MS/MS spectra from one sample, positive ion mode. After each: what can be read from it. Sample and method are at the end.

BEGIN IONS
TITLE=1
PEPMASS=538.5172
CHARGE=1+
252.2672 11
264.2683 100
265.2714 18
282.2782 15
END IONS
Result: Fragments are those of a ceramide. Mass fits Cer 18:1;O2/16:0, C34H67NO3, as [M+H]+. Double-bond positions are not determined. Eluted at 13.7 min.
Fragment ions: 264.2683: C18H34N+

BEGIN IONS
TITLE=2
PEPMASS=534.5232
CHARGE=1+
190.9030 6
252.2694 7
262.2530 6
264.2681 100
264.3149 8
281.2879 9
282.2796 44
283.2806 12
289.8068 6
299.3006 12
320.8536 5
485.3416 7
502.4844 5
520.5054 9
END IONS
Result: Cer 18:1;O2/17:0, C35H69NO3, [M+H-H2O]+; ceramide by its class-specific fragments. Double-bond positions are not determined. Eluted at 13.9 min.
Fragment ions: 282.2796: C18H36NO+; 264.2681: C18H34N+; 262.2530: C18H32N+; 252.2694: C17H34N+

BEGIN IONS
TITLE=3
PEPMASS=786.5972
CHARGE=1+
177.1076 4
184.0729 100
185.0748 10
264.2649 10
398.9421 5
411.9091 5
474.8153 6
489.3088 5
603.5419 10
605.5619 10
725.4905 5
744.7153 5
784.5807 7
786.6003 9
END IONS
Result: phosphatidylcholine; PC 36:2; C44H84NO8P; [M+H]+. Only the total of carbons and double bonds is known. Eluted at 14.1 min.
Fragment ions: 786.6003: precursor; 605.5619: C36H78O4P+; 184.0729: C5H15NO4P+

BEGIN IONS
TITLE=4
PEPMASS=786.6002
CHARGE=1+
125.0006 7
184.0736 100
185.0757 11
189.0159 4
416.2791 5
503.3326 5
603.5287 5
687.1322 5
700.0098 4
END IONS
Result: PC 36:2, C44H84NO8P, [M+H]+; phosphatidylcholine by its class-specific fragments. Only the total of carbons and double bonds is known. Eluted at 14.1 min.
Fragment ions: 189.0159: C3H10O7P+; 184.0736: C5H15NO4P+; 125.0006: C2H6O4P+

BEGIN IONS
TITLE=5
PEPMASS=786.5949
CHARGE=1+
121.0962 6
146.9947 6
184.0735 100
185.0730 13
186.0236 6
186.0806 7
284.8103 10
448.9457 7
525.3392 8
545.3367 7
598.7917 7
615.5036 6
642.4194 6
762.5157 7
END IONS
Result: Level 3: PC 36:2 | C44H84NO8P | [M+H]+. Sum composition; the individual chains are not resolved. Eluted at 14.3 min.
Fragment ions: 184.0735: C5H15NO4P+

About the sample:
Organism: Homo sapiens
Mass spectrometer: maXis
Material: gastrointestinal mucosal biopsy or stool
Method: aqueous extract, maXis
Project: Human dataset
Keywords: Human, Gastrointestinal tract
